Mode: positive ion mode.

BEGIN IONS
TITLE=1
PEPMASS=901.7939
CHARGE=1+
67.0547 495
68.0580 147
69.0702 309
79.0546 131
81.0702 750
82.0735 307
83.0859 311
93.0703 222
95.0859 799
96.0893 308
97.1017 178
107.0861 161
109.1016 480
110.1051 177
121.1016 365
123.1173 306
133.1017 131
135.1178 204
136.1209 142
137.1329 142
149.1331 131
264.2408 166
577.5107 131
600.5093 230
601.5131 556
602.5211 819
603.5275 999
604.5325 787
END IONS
The ion is C56H105N2O6+. Another ion of the same compound would help confirm this. (p = 0.98). Retention time: 20.5 min. Energy setting: 27.5.
Peak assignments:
- 67.0547 = C5H7+
- 69.0702 = C5H9+
- 79.0546 = C6H7+
- 81.0702 = C6H9+
- 83.0859 = C6H11+
- 93.0703 = C7H9+
- 95.0859 = C7H11+
- 97.1017 = C7H13+
- 107.0861 = C8H11+
- 109.1016 = C8H13+
- 121.1016 = C9H13+
- 123.1173 = C9H15+
- 133.1017 = C10H13+
- 135.1178 = C10H15+
- 137.1329 = C10H17+
- 149.1331 = C11H17+
- 601.5131 = C34H69N2O6+
- 602.5211 = C38H68NO4+
- 603.5275 = C34H71N2O6+
- 604.5325 = C38H70NO4+

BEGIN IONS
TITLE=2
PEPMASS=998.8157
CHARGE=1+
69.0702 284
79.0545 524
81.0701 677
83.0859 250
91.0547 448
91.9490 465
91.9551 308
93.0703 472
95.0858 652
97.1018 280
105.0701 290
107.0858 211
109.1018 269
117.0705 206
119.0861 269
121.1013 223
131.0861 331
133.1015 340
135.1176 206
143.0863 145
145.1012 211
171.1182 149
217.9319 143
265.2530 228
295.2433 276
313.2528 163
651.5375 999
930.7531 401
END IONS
The ion is C65H108NO6+. Class: Glycerolipids. (p = 0.99). Retention time: 20.5 min. Energy setting: 27.5.
Peak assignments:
- 69.0702 = C5H9+
- 79.0545 = C6H7+
- 81.0701 = C6H9+
- 83.0859 = C6H11+
- 91.0547 = C7H7+
- 93.0703 = C7H9+
- 95.0858 = C7H11+
- 97.1018 = C7H13+
- 105.0701 = C8H9+
- 107.0858 = C8H11+
- 109.1018 = C8H13+
- 117.0705 = C9H9+
- 119.0861 = C9H11+
- 121.1013 = C9H13+
- 131.0861 = C10H11+
- 133.1015 = C10H13+
- 135.1176 = C10H15+
- 143.0863 = C11H11+
- 145.1012 = C11H13+
- 171.1182 = C13H15+
- 265.2530 = C18H33O+
- 295.2433 = C22H31+
- 313.2528 = C22H33O+
- 651.5375 = C43H71O4+
- 930.7531 = C60H100NO6+ (C5H8 lost)

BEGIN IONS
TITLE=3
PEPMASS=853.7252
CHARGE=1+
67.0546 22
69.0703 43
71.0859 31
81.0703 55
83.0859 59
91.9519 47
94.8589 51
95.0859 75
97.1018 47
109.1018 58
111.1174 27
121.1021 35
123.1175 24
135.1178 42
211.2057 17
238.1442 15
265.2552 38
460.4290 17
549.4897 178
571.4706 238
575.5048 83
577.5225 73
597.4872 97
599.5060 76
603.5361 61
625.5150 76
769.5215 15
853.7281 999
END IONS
Likely formula C53H98O6 ([M+Na]+, ion C53H98NaO6+). Class: Glycerolipids. (p = 0.92). Retention time: 20.7 min. Energy setting: 27.5.
Peak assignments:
- 67.0546 = C5H7+
- 69.0703 = C5H9+
- 71.0859 = C5H11+
- 81.0703 = C6H9+
- 83.0859 = C6H11+
- 95.0859 = C7H11+
- 97.1018 = C7H13+
- 109.1018 = C8H13+
- 111.1174 = C8H15+
- 121.1021 = C9H13+
- 123.1175 = C9H15+
- 135.1178 = C10H15+
- 211.2057 = C14H27O+
- 265.2552 = C18H33O+
- 597.4872 = C37H66NaO4+
- 625.5150 = C39H70NaO4+
- 853.7281 = C53H98NaO6+ (precursor)

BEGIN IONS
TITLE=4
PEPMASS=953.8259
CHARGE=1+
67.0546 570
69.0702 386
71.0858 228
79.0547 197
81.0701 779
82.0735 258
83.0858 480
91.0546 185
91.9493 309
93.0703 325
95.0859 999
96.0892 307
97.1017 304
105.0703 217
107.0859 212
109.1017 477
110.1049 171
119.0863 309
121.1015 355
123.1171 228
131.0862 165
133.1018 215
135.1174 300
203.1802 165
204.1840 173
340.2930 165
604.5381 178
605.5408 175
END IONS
The ion is C60H109N2O6+. Another ion of the same compound would help confirm this. (p = 0.96). Retention time: 20.7 min. Energy setting: 27.5.
Peak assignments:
- 67.0546 = C5H7+
- 69.0702 = C5H9+
- 71.0858 = C5H11+
- 79.0547 = C6H7+
- 81.0701 = C6H9+
- 83.0858 = C6H11+
- 91.0546 = C7H7+
- 93.0703 = C7H9+
- 95.0859 = C7H11+
- 97.1017 = C7H13+
- 105.0703 = C8H9+
- 107.0859 = C8H11+
- 109.1017 = C8H13+
- 119.0863 = C9H11+
- 121.1015 = C9H13+
- 123.1171 = C9H15+
- 131.0862 = C10H11+
- 133.1018 = C10H13+
- 135.1174 = C10H15+
- 203.1802 = C15H23+
- 605.5408 = C41H69N2O+

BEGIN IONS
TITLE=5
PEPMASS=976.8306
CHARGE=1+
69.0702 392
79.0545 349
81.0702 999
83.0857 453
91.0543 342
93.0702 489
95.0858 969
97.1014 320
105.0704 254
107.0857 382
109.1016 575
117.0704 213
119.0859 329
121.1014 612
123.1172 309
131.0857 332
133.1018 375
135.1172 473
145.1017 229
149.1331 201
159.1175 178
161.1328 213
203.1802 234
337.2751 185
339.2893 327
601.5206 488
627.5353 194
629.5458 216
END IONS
Level 3: TG 60:8 | C63H106O6 | [M+NH4]+. Only the total of carbons and double bonds is known. Retention time: 20.8 min. Energy setting: 27.5.
Peak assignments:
- 69.0702 = C5H9+
- 79.0545 = C6H7+
- 81.0702 = C6H9+
- 83.0857 = C6H11+
- 91.0543 = C7H7+
- 93.0702 = C7H9+
- 95.0858 = C7H11+
- 97.1014 = C7H13+
- 105.0704 = C8H9+
- 107.0857 = C8H11+
- 109.1016 = C8H13+
- 117.0704 = C9H9+
- 119.0859 = C9H11+
- 121.1014 = C9H13+
- 123.1172 = C9H15+
- 131.0857 = C10H11+
- 133.1018 = C10H13+
- 135.1172 = C10H15+
- 145.1017 = C11H13+
- 149.1331 = C11H17+
- 159.1175 = C12H15+
- 161.1328 = C12H17+
- 203.1802 = C15H23+
- 337.2751 = C21H37O3+
- 339.2893 = C21H39O3+
- 601.5206 = C39H69O4+
- 627.5353 = C41H71O4+

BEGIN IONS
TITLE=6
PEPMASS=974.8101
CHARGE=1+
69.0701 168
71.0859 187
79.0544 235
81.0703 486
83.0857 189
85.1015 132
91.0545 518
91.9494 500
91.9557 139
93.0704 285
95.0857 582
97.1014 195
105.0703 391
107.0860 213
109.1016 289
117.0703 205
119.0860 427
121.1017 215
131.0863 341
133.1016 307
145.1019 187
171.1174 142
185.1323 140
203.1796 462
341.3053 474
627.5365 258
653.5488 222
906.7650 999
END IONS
The ion is C63H108NO6+. (p = 0.99). Retention time: 20.8 min. Energy setting: 27.5.
Peak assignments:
- 69.0701 = C5H9+
- 71.0859 = C5H11+
- 79.0544 = C6H7+
- 81.0703 = C6H9+
- 83.0857 = C6H11+
- 85.1015 = C6H13+
- 91.0545 = C7H7+
- 93.0704 = C7H9+
- 95.0857 = C7H11+
- 97.1014 = C7H13+
- 105.0703 = C8H9+
- 107.0860 = C8H11+
- 109.1016 = C8H13+
- 117.0703 = C9H9+
- 119.0860 = C9H11+
- 121.1017 = C9H13+
- 131.0863 = C10H11+
- 133.1016 = C10H13+
- 145.1019 = C11H13+
- 171.1174 = C13H15+
- 185.1323 = C14H17+
- 203.1796 = C15H23+
- 341.3053 = C21H41O3+
- 627.5365 = C41H71O4+
- 653.5488 = C43H73O4+
- 906.7650 = C58H100NO6+ (C5H8 lost)

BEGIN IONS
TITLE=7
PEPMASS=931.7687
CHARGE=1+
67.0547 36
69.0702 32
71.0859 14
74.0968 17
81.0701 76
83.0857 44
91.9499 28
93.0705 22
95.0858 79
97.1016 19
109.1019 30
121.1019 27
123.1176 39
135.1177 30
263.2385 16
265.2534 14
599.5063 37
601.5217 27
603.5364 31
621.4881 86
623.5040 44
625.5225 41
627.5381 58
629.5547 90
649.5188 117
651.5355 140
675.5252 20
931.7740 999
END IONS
Likely formula C59H104O6 ([M+Na]+, ion C59H104NaO6+). (p = 0.91). Retention time: 20.8 min. Energy setting: 27.5.
Peak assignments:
- 67.0547 = C5H7+
- 69.0702 = C5H9+
- 71.0859 = C5H11+
- 81.0701 = C6H9+
- 83.0857 = C6H11+
- 93.0705 = C7H9+
- 95.0858 = C7H11+
- 97.1016 = C7H13+
- 109.1019 = C8H13+
- 121.1019 = C9H13+
- 123.1176 = C9H15+
- 135.1177 = C10H15+
- 263.2385 = C18H31O+
- 931.7740 = C59H104NaO6+ (precursor)

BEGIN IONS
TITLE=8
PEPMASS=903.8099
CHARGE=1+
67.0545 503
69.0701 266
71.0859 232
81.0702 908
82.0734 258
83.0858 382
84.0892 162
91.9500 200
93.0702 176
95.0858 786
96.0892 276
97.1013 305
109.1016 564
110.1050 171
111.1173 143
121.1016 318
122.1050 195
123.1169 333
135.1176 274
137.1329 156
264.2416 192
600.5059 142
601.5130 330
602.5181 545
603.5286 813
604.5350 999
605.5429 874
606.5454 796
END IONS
The ion is C56H107N2O6+. Another ion of the same compound would help confirm this. (p = 0.97). Retention time: 20.9 min. Energy setting: 27.5.
Peak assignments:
- 67.0545 = C5H7+
- 69.0701 = C5H9+
- 71.0859 = C5H11+
- 81.0702 = C6H9+
- 83.0858 = C6H11+
- 93.0702 = C7H9+
- 95.0858 = C7H11+
- 97.1013 = C7H13+
- 109.1016 = C8H13+
- 111.1173 = C8H15+
- 121.1016 = C9H13+
- 123.1169 = C9H15+
- 135.1176 = C10H15+
- 137.1329 = C10H17+
- 601.5130 = C34H69N2O6+
- 602.5181 = C38H68NO4+
- 603.5286 = C34H71N2O6+
- 604.5350 = C38H70NO4+
- 606.5454 = C38H72NO4+

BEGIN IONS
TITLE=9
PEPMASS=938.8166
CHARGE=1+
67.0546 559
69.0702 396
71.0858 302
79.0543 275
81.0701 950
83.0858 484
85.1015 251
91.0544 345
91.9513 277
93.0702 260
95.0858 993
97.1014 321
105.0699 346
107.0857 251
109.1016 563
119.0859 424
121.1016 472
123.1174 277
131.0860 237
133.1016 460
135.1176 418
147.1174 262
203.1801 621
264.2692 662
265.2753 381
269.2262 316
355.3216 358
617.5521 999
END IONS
The ion is C60H108NO6+. (p = 0.93). Retention time: 20.9 min. Energy setting: 27.5.
Peak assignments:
- 67.0546 = C5H7+
- 69.0702 = C5H9+
- 71.0858 = C5H11+
- 79.0543 = C6H7+
- 81.0701 = C6H9+
- 83.0858 = C6H11+
- 85.1015 = C6H13+
- 91.0544 = C7H7+
- 93.0702 = C7H9+
- 95.0858 = C7H11+
- 97.1014 = C7H13+
- 105.0699 = C8H9+
- 107.0857 = C8H11+
- 109.1016 = C8H13+
- 119.0859 = C9H11+
- 121.1016 = C9H13+
- 123.1174 = C9H15+
- 131.0860 = C10H11+
- 133.1016 = C10H13+
- 135.1176 = C10H15+
- 147.1174 = C11H15+
- 203.1801 = C15H23+
- 264.2692 = C18H34N+
- 269.2262 = C20H29+
- 355.3216 = C22H43O3+
- 617.5521 = C40H73O4+

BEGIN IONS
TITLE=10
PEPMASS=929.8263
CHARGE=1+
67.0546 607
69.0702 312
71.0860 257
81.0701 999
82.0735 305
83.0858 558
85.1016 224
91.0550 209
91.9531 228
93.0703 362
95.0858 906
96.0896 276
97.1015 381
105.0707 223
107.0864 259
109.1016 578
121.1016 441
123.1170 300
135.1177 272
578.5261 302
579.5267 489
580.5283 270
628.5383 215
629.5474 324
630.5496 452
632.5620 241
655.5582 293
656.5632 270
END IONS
The ion is C58H109N2O6+. Another ion of the same compound would help confirm this. (p = 0.96). Retention time: 20.9 min. Energy setting: 27.5.
Peak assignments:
- 67.0546 = C5H7+
- 69.0702 = C5H9+
- 71.0860 = C5H11+
- 81.0701 = C6H9+
- 83.0858 = C6H11+
- 85.1016 = C6H13+
- 91.0550 = C7H7+
- 93.0703 = C7H9+
- 95.0858 = C7H11+
- 97.1015 = C7H13+
- 105.0707 = C8H9+
- 107.0864 = C8H11+
- 109.1016 = C8H13+
- 121.1016 = C9H13+
- 123.1170 = C9H15+
- 135.1177 = C10H15+
- 580.5283 = C36H70NO4+
- 630.5496 = C40H72NO4+
- 632.5620 = C40H74NO4+
- 656.5632 = C42H74NO4+

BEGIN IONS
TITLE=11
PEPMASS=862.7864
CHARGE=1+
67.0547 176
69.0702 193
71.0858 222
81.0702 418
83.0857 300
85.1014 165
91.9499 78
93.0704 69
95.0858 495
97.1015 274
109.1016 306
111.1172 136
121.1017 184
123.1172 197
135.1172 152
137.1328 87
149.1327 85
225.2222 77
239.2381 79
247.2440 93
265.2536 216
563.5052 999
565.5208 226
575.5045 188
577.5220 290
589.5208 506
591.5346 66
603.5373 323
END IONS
Lipid: TG 51:2 (C54H100O6, [M+NH4]+). Only the total of carbons and double bonds is known. Retention time: 20.9 min. Energy setting: 27.5.
Peak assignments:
- 67.0547 = C5H7+
- 69.0702 = C5H9+
- 71.0858 = C5H11+
- 81.0702 = C6H9+
- 83.0857 = C6H11+
- 85.1014 = C6H13+
- 93.0704 = C7H9+
- 95.0858 = C7H11+
- 97.1015 = C7H13+
- 109.1016 = C8H13+
- 111.1172 = C8H15+
- 121.1017 = C9H13+
- 123.1172 = C9H15+
- 135.1172 = C10H15+
- 137.1328 = C10H17+
- 149.1327 = C11H17+
- 225.2222 = C15H29O+
- 239.2381 = C16H31O+
- 247.2440 = C18H31+
- 265.2536 = C18H33O+
- 563.5052 = C36H67O4+
- 565.5208 = C36H69O4+
- 575.5045 = C37H67O4+
- 577.5220 = C37H69O4+
- 589.5208 = C38H69O4+
- 591.5346 = C38H71O4+
- 603.5373 = C39H71O4+

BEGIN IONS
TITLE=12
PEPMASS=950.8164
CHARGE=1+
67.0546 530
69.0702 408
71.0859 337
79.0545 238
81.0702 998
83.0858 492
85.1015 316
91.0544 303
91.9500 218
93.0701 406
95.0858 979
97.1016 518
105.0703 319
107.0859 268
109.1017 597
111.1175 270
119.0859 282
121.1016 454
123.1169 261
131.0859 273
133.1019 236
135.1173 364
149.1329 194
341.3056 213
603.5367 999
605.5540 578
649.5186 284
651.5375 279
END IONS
Lipid: TG 58:7 (C61H104O6, [M+NH4]+). Sum composition; the individual chains are not resolved. Retention time: 21.0 min. Energy setting: 27.5.
Peak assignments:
- 67.0546 = C5H7+
- 69.0702 = C5H9+
- 71.0859 = C5H11+
- 79.0545 = C6H7+
- 81.0702 = C6H9+
- 83.0858 = C6H11+
- 85.1015 = C6H13+
- 91.0544 = C7H7+
- 93.0701 = C7H9+
- 95.0858 = C7H11+
- 97.1016 = C7H13+
- 105.0703 = C8H9+
- 107.0859 = C8H11+
- 109.1017 = C8H13+
- 111.1175 = C8H15+
- 119.0859 = C9H11+
- 121.1016 = C9H13+
- 123.1169 = C9H15+
- 131.0859 = C10H11+
- 133.1019 = C10H13+
- 135.1173 = C10H15+
- 149.1329 = C11H17+
- 341.3056 = C21H41O3+
- 603.5367 = C39H71O4+
- 605.5540 = C39H73O4+
- 649.5186 = C43H69O4+
- 651.5375 = C43H71O4+

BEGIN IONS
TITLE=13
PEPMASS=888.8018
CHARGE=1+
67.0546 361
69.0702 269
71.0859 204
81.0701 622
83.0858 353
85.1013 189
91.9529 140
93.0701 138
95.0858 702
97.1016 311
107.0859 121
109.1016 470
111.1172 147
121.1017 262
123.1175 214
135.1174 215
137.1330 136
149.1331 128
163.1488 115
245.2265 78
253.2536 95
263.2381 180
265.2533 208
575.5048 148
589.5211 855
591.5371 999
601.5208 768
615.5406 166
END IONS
triacylglycerol; TG 53:3; C56H102O6; [M+NH4]+. Retention time: 21.0 min. Energy setting: 27.5.
Peak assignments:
- 67.0546 = C5H7+
- 69.0702 = C5H9+
- 71.0859 = C5H11+
- 81.0701 = C6H9+
- 83.0858 = C6H11+
- 85.1013 = C6H13+
- 93.0701 = C7H9+
- 95.0858 = C7H11+
- 97.1016 = C7H13+
- 107.0859 = C8H11+
- 109.1016 = C8H13+
- 111.1172 = C8H15+
- 121.1017 = C9H13+
- 123.1175 = C9H15+
- 135.1174 = C10H15+
- 137.1330 = C10H17+
- 149.1331 = C11H17+
- 163.1488 = C12H19+
- 245.2265 = C18H29+
- 253.2536 = C17H33O+
- 263.2381 = C18H31O+
- 265.2533 = C18H33O+
- 575.5048 = C37H67O4+
- 589.5211 = C38H69O4+
- 591.5371 = C38H71O4+
- 601.5208 = C39H69O4+
- 615.5406 = C40H71O4+

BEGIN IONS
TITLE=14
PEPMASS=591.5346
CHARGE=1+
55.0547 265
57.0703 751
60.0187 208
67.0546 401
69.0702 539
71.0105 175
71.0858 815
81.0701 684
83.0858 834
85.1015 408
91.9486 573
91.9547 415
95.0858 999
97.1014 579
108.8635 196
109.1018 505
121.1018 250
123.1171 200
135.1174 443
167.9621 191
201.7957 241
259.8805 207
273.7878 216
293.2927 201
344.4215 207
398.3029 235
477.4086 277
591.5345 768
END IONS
Likely formula C38H72O5 ([M+H-H2O]+, ion C38H71O4+). (p = 0.91). Retention time: 21.1 min. Energy setting: 27.5.
Peak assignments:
- 55.0547 = C4H7+
- 57.0703 = C4H9+
- 67.0546 = C5H7+
- 69.0702 = C5H9+
- 71.0858 = C5H11+
- 81.0701 = C6H9+
- 83.0858 = C6H11+
- 85.1015 = C6H13+
- 95.0858 = C7H11+
- 97.1014 = C7H13+
- 109.1018 = C8H13+
- 121.1018 = C9H13+
- 123.1171 = C9H15+
- 135.1174 = C10H15+
- 591.5345 = C38H71O4+ (precursor)

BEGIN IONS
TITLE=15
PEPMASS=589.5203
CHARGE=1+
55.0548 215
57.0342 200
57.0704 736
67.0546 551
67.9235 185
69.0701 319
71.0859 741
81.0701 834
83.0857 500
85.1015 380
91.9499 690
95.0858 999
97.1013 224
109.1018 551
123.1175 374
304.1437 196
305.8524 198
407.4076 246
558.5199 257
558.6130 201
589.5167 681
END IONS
Likely formula C38H70O5 ([M+H-H2O]+, ion C38H69O4+). Class: Glycerolipids. (p = 0.90). Retention time: 21.1 min. Energy setting: 27.5.
Peak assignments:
- 55.0548 = C4H7+
- 57.0342 = C3H5O+
- 57.0704 = C4H9+
- 67.0546 = C5H7+
- 69.0701 = C5H9+
- 71.0859 = C5H11+
- 81.0701 = C6H9+
- 83.0857 = C6H11+
- 85.1015 = C6H13+
- 95.0858 = C7H11+
- 97.1013 = C7H13+
- 109.1018 = C8H13+
- 123.1175 = C9H15+
- 589.5167 = C38H69O4+ (precursor)

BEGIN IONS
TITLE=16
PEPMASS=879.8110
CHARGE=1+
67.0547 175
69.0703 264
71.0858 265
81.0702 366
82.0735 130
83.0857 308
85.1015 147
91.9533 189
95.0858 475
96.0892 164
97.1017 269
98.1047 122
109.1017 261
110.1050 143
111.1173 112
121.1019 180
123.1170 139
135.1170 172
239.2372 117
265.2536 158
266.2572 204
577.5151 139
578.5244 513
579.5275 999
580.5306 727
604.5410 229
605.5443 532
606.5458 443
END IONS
The ion is C54H107N2O6+. Another ion of the same compound would help confirm this. (p = 0.95). Retention time: 21.1 min. Energy setting: 27.5.
Peak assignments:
- 67.0547 = C5H7+
- 69.0703 = C5H9+
- 71.0858 = C5H11+
- 81.0702 = C6H9+
- 83.0857 = C6H11+
- 85.1015 = C6H13+
- 95.0858 = C7H11+
- 97.1017 = C7H13+
- 109.1017 = C8H13+
- 111.1173 = C8H15+
- 121.1019 = C9H13+
- 123.1170 = C9H15+
- 135.1170 = C10H15+
- 239.2372 = C16H31O+
- 265.2536 = C18H33O+
- 577.5151 = C32H69N2O6+
- 580.5306 = C36H70NO4+
- 605.5443 = C34H73N2O6+
- 606.5458 = C38H72NO4+

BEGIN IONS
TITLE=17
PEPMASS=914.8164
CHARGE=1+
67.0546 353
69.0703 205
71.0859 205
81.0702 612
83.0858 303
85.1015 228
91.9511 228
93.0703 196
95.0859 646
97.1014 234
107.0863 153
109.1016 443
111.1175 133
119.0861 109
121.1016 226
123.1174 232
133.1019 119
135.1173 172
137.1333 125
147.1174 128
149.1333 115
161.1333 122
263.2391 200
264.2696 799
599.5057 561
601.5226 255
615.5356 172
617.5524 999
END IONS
The ion is C58H108NO6+. (p = 0.99). Retention time: 21.2 min. Energy setting: 27.5.
Peak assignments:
- 67.0546 = C5H7+
- 69.0703 = C5H9+
- 71.0859 = C5H11+
- 81.0702 = C6H9+
- 83.0858 = C6H11+
- 85.1015 = C6H13+
- 93.0703 = C7H9+
- 95.0859 = C7H11+
- 97.1014 = C7H13+
- 107.0863 = C8H11+
- 109.1016 = C8H13+
- 111.1175 = C8H15+
- 119.0861 = C9H11+
- 121.1016 = C9H13+
- 123.1174 = C9H15+
- 133.1019 = C10H13+
- 135.1173 = C10H15+
- 137.1333 = C10H17+
- 147.1174 = C11H15+
- 149.1333 = C11H17+
- 161.1333 = C12H17+
- 263.2391 = C18H31O+
- 264.2696 = C18H34N+
- 599.5057 = C39H67O4+
- 601.5226 = C39H69O4+
- 615.5356 = C40H71O4+
- 617.5524 = C40H73O4+

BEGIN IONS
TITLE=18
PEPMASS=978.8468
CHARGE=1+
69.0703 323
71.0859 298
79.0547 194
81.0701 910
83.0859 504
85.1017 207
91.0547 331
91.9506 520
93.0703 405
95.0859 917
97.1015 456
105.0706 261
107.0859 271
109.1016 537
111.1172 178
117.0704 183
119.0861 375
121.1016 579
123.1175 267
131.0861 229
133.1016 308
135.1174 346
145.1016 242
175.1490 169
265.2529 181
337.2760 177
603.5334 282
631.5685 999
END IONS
Tentative composition C63H112NO6+. Retention time: 21.2 min. Energy setting: 27.5.
Peak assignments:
- 69.0703 = C5H9+
- 71.0859 = C5H11+
- 79.0547 = C6H7+
- 81.0701 = C6H9+
- 83.0859 = C6H11+
- 85.1017 = C6H13+
- 91.0547 = C7H7+
- 93.0703 = C7H9+
- 95.0859 = C7H11+
- 97.1015 = C7H13+
- 105.0706 = C8H9+
- 107.0859 = C8H11+
- 109.1016 = C8H13+
- 111.1172 = C8H15+
- 117.0704 = C9H9+
- 119.0861 = C9H11+
- 121.1016 = C9H13+
- 123.1175 = C9H15+
- 131.0861 = C10H11+
- 133.1016 = C10H13+
- 135.1174 = C10H15+
- 145.1016 = C11H13+
- 175.1490 = C13H19+
- 265.2529 = C18H33O+
- 337.2760 = C21H37O3+
- 603.5334 = C39H71O4+
- 631.5685 = C41H75O4+

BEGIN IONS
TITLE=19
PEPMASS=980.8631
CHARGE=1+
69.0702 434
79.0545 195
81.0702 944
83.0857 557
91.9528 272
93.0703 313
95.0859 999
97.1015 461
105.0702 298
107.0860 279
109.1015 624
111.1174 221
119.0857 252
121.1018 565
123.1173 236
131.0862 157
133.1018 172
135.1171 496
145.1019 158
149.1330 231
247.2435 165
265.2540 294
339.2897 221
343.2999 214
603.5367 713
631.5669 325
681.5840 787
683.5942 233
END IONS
Level 3: TG 60:6 | C63H110O6 | [M+NH4]+. Retention time: 21.2 min. Energy setting: 27.5.
Peak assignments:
- 69.0702 = C5H9+
- 79.0545 = C6H7+
- 81.0702 = C6H9+
- 83.0857 = C6H11+
- 93.0703 = C7H9+
- 95.0859 = C7H11+
- 97.1015 = C7H13+
- 105.0702 = C8H9+
- 107.0860 = C8H11+
- 109.1015 = C8H13+
- 111.1174 = C8H15+
- 119.0857 = C9H11+
- 121.1018 = C9H13+
- 123.1173 = C9H15+
- 131.0862 = C10H11+
- 133.1018 = C10H13+
- 135.1171 = C10H15+
- 145.1019 = C11H13+
- 149.1330 = C11H17+
- 247.2435 = C18H31+
- 265.2540 = C18H33O+
- 339.2897 = C21H39O3+
- 343.2999 = C24H39O+
- 603.5367 = C39H71O4+
- 631.5669 = C41H75O4+
- 681.5840 = C45H77O4+
- 683.5942 = C45H79O4+

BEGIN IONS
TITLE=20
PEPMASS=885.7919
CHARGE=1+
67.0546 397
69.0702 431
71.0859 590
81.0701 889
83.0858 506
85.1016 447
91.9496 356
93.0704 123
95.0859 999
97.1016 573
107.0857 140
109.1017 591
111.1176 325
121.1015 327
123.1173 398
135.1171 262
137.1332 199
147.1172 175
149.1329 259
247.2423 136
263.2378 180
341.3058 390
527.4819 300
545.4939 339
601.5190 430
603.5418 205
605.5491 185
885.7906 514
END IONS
Tentative composition C57H105O6+. Retention time: 21.2 min. Energy setting: 27.5.
Peak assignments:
- 67.0546 = C5H7+
- 69.0702 = C5H9+
- 71.0859 = C5H11+
- 81.0701 = C6H9+
- 83.0858 = C6H11+
- 85.1016 = C6H13+
- 93.0704 = C7H9+
- 95.0859 = C7H11+
- 97.1016 = C7H13+
- 107.0857 = C8H11+
- 109.1017 = C8H13+
- 111.1176 = C8H15+
- 121.1015 = C9H13+
- 123.1173 = C9H15+
- 135.1171 = C10H15+
- 137.1332 = C10H17+
- 147.1172 = C11H15+
- 149.1329 = C11H17+
- 247.2423 = C18H31+
- 263.2378 = C18H31O+
- 341.3058 = C21H41O3+
- 527.4819 = C36H63O2+
- 545.4939 = C36H65O3+
- 601.5190 = C39H69O4+
- 603.5418 = C39H71O4+
- 605.5491 = C39H73O4+
- 885.7906 = C57H105O6+ (precursor)

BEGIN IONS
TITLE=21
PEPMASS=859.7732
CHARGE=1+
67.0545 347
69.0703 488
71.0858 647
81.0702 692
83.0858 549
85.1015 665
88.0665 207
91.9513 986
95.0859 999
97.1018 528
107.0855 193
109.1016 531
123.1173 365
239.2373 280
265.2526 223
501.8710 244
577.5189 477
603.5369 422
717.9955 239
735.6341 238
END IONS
Likely formula C55H102O6 ([M+H]+, ion C55H103O6+). Class: Glycerolipids. (p = 0.93). Retention time: 21.2 min. Energy setting: 27.5.
Peak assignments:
- 67.0545 = C5H7+
- 69.0703 = C5H9+
- 71.0858 = C5H11+
- 81.0702 = C6H9+
- 83.0858 = C6H11+
- 85.1015 = C6H13+
- 95.0859 = C7H11+
- 97.1018 = C7H13+
- 107.0855 = C8H11+
- 109.1016 = C8H13+
- 123.1173 = C9H15+
- 239.2373 = C16H31O+
- 265.2526 = C18H33O+
- 577.5189 = C37H69O4+
- 603.5369 = C39H71O4+

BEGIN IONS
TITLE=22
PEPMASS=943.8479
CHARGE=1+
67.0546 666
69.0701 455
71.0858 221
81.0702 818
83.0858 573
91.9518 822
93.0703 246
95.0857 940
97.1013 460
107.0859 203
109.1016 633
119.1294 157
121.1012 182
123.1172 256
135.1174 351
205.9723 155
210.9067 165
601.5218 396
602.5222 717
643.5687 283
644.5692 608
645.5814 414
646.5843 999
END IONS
The ion is C59H111N2O6+. Another ion of the same compound would help confirm this. (p = 0.98). Retention time: 21.2 min. Energy setting: 27.5.
Peak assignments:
- 67.0546 = C5H7+
- 69.0701 = C5H9+
- 71.0858 = C5H11+
- 81.0702 = C6H9+
- 83.0858 = C6H11+
- 93.0703 = C7H9+
- 95.0857 = C7H11+
- 97.1013 = C7H13+
- 107.0859 = C8H11+
- 109.1016 = C8H13+
- 121.1012 = C9H13+
- 123.1172 = C9H15+
- 135.1174 = C10H15+
- 646.5843 = C41H76NO4+

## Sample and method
Source: Mus musculus
MS platform: Thermo Q Exactive Orbitrap
Sample metadata: treatment: dimethyl fumarate; medium: high-fat diet; material: blood plasma; diet: HFD; chromatography: Reversed phase; Thermo Acclaim C30 (150 x 2.1mm,3um); sample source: Plasma
Project: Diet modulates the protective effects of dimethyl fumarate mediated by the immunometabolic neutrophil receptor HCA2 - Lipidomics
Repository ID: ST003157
